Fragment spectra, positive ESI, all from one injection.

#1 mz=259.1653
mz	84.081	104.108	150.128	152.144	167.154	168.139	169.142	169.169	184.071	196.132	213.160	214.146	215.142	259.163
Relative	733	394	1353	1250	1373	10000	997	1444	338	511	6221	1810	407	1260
ion	C5H10N+	-	C10H16N+	C10H18N+	C10H19N2+	C10H18NO+	-	-	-	-	C11H21N2O2+	-	-	C12H23N2O4+ (precursor)
Interpretation: C12H23N2O4+; most likely C12H22N2O4 as [M+H]+. No structure assigned. Likely class: Carboxylic acids and derivatives. Retention time: 0.3 min.

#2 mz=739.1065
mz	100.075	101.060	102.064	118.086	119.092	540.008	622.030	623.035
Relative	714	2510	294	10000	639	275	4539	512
ion	C5H10NO+	C5H9O2+	-	C5H12NO2+	-	-	-	-
Interpretation: Ion C23H22F3N8O17+; neutral C23H21F3N8O17, RDBE 16; structure open. Retention time: 0.3 min.

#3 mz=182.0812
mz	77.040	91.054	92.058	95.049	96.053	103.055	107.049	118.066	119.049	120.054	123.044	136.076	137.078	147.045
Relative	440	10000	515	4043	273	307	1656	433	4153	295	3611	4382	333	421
ion	-	C7H7+ benzyl/tropylium	-	C6H7O+ (*c1ccc(O)cc1)	-	C8H7+	C7H7O+ hydroxybenzyl	C8H8N+	C8H7O+	-	C7H7O2+	C8H10NO+ tyrosine immonium	-	C9H7O2+
Interpretation: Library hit: Tyrosine; C9H11NO3; [M+H]+; c1cc(CC(N)C(=O)O)ccc1O. No standard was run, so an isomer is possible. Retention time: 0.6 min.

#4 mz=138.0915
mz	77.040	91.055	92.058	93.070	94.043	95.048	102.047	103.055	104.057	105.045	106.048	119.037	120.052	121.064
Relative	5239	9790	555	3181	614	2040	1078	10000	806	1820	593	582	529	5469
ion	-	C7H7+ benzyl/tropylium	-	C7H9+	-	C6H7O+	-	C8H7+	-	-	-	-	-	C8H9O+
Interpretation: Putatively Tyramine (C8H11NO, [M+H]+): NCCc1ccc(O)cc1. Retention time: 0.6 min.

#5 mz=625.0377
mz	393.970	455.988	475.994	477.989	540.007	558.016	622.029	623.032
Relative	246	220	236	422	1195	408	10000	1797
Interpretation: No annotation. Retention time: 2.5 min.

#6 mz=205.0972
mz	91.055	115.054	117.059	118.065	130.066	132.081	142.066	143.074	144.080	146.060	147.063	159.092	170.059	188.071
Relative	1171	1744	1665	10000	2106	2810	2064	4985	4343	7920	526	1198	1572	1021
ion	C7H7+	C9H7+	-	C8H8N+ (*c1c[nH]c2ccccc12)	C9H8N+ indolylmethyl (quinolinium)	C9H10N+ (*Cc1c[nH]c2ccccc12)	C10H8N+	C10H9N+•	C10H10N+	C9H8NO+	-	C10H11N2+ tryptophan immonium	-	C11H10NO2+
Interpretation: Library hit: Tryptophan; C11H12N2O2; [M+H]+; NC(Cc1c[nH]c2ccccc12)C(=O)O. Retention time: 2.9 min.

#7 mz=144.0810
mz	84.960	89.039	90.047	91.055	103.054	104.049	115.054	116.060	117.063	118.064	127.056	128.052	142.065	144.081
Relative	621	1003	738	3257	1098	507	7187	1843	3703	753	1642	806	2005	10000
ion	-	C7H5+	C7H6+•	C7H7+	C8H7+	C7H6N+	C9H7+	-	-	-	-	-	-	C10H10N+ (precursor)
Interpretation: Ion formula C10H10N+; adduct and structure open. Retention time: 3.0 min.

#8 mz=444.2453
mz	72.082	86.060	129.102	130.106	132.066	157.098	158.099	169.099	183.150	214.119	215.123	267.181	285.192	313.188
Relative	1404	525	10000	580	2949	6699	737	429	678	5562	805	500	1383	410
ion	-	C4H8NO+	C6H13N2O+	-	C5H10NO3+	C7H13N2O2+	-	-	C10H19N2O+	C9H16N3O3+	-	-	C13H25N4O3+	C14H25N4O4+
Interpretation: C19H34N5O7+; most likely C19H33N5O7 as [M+H]+. No structure assigned. Retention time: 3.2 min.
Ranked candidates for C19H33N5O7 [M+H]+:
CC(C)C(NC(=O)CN)C(=O)NCC(=O)NC(C(=O)N1CC(O)CC1C(=O)O)C(C)C (in silico): 18%
not listed: 82%

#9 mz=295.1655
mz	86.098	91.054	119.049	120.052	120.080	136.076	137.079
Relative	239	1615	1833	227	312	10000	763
ion	-	C7H7+	C8H7O+	-	-	C8H10NO+	-
Interpretation: H-Tyr-Leu-OH, C15H22N2O4, [M+H]+, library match (level 2). SMILES N(C(=O)C(N)Cc1ccc(O)cc1)C(CC(C)C)C(=O)O The isomer H-Tyr-Ile-OH (CCC(C)C(NC(=O)C(N)Cc1ccc(O)cc1)C(=O)O) fits about as well. Retention time: 3.3 min.

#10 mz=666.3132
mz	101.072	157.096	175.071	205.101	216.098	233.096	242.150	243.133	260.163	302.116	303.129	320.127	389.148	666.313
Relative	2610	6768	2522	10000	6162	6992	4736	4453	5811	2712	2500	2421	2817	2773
ion	C4H9N2O+	C7H13N2O2+	C6H11N2O4+	-	C8H14N3O4+	-	C11H20N3O3+	C9H17N5O3+•	C12H18N7+	-	-	-	-	C26H48N7O11S+ (precursor)
Interpretation: C26H48N7O11S+; most likely C26H47N7O11S as [M+H]+. No structure assigned. Retention time: 3.4 min.

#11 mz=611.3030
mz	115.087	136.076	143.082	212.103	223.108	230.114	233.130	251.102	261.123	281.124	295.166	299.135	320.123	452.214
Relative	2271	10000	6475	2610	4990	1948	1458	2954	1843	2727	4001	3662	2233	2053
ion	C5H11N2O+	C8H10NO+	C6H11N2O2+	C9H14N3O3+	C11H15N2O3+	C9H16N3O4+	C13H17N2O2+	C12H15N2O4+	C14H17N2O3+	-	-	-	-	C20H30N5O7+
Interpretation: C27H43N6O10+; most likely C27H42N6O10 as [M+H]+. No structure assigned. Retention time: 3.5 min.
Ranked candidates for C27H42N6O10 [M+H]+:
CC(C)CC(NC(=O)C(Cc1ccc(O)cc1)NC(=O)C(CO)NC(=O)C(CO)NC(=O)C(C)NC(=O)C(C)N)C(=O)O (in silico): 10%
CCC(C)C(NC(=O)C(Cc1ccc(O)cc1)NC(=O)C(CO)NC(=O)C(CO)NC(=O)C(C)NC(=O)C(C)N)C(=O)O (in silico): 5%
not listed: 85%

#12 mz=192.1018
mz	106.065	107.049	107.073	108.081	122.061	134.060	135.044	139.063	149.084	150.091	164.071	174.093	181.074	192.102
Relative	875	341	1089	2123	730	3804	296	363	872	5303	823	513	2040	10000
ion	C7H8N+	C7H7O+	C7H9N+•	C7H10N+	C7H8NO+	C8H8NO+	C8H7O2+	-	C9H11NO+•	C9H12NO+	C9H10NO2+	-	-	C11H14NO2+ (precursor)
Interpretation: Ion formula C11H14NO2+; adduct and structure open. Likely class: Pyridines and derivatives. Retention time: 3.6 min.

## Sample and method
Study organism: Acinonyx jubatus
Acquired on: maXis
Sample: method: C18 positive ESI maXis
Data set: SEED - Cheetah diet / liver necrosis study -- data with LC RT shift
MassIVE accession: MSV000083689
